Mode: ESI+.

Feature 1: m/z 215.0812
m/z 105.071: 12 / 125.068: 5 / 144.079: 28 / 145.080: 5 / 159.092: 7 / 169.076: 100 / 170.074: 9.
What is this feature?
Composition C12H11N2O2+; not identified further. RT 1.7 min.
Peak assignments: m/z 105.071 C8H9+ | m/z 159.092 C10H11N2+ | m/z 169.076 C11H9N2+

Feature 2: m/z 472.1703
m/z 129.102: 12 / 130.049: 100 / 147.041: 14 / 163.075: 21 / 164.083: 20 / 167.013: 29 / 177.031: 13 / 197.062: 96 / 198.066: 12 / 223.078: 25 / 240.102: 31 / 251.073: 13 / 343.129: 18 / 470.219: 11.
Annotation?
Ion C20H30N3O8S+, likely [M+H]+ of C20H29N3O8S; structure open. RT 3.5 min.
Peak assignments: m/z 129.102 C6H13N2O+ | m/z 130.049 C5H8NO3+ | m/z 163.075 C10H11O2+ | m/z 164.083 C8H10N3O+ | m/z 223.078 C12H15O2S+ | m/z 251.073 C13H15O3S+
Chance of each structure for C20H29N3O8S [M+H]+: CC(C)(C)c1cc(O)c(SCC(NC(=O)CCC(N)C(=O)O)C(=O)NCC(=O)O)cc1O: 11% | something else: 89%

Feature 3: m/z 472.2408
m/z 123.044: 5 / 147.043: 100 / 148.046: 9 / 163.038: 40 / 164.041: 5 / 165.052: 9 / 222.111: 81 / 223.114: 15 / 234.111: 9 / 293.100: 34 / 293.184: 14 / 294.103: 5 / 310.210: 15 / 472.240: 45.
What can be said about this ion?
Composition C25H34N3O6+; not identified further. RT 2.9 min.
Peak assignments: m/z 123.044 C7H7O2+ | m/z 222.111 C12H16NO3+ | m/z 234.111 C13H16NO3+ | m/z 293.184 C16H25N2O3+ | m/z 310.210 C16H28N3O3+ | m/z 472.240 precursor

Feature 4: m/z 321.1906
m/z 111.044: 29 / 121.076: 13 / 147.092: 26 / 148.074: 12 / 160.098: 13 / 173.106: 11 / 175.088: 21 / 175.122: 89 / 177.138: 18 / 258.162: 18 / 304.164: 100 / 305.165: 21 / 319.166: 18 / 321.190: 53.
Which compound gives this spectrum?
Formula only (level 4): C16H24N4O3, [M+H]+. RT 1.4 min.
Peak assignments: m/z 111.044 C6H7O2+ | m/z 121.076 C7H9N2+ | m/z 147.092 C9H11N2+ | m/z 160.098 C7H14NO3+ | m/z 173.106 C11H13N2+ | m/z 175.122 C11H15N2+ | m/z 177.138 C11H17N2+ | m/z 258.162 C15H20N3O+ | m/z 304.164 C16H22N3O3+ | m/z 321.190 precursor

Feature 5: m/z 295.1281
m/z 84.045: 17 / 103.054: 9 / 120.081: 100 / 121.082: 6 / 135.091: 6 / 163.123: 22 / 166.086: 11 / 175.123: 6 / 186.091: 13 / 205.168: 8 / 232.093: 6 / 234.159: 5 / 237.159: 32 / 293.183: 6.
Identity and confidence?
Glutamylphenylalanine, NC(CCC(=O)NC(Cc1ccccc1)C(=O)O)C(=O)O; C14H18N2O5, [M+H]+. No standard was run. RT 1.4 min.
Peak assignments: m/z 84.045 C4H6NO+ | m/z 103.054 C8H7+ | m/z 120.081 C8H10N+ phenylalanine immonium | m/z 135.091 C8H11N2+ | m/z 163.123 C10H15N2+ | m/z 166.086 C9H12NO2+ | m/z 175.123 C11H15N2+ | m/z 186.091 C12H12NO+
Chance of each structure for C14H18N2O5 [M+H]+: Glutamylphenylalanine, NC(CCC(=O)NC(Cc1ccccc1)C(=O)O)C(=O)O: 100% | something else: 0%

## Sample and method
Organism or sample type: Solanum tuberosum
Instrument: maXis
Preparation in this study: C18 reversed-phase UHPLC on a Bruker maXis Impact, positive polarity, LC-MS and LC-MS/MS.
Study design: Metabolite profiling of potato samples, probably covering several varieties or preparations with three replicates each. The runs include blanks and standard mixes.
Method: C18 RP-UHPLC, positive mode, maXis Impact
Title: Food potato 2018
Tags: Food, potato
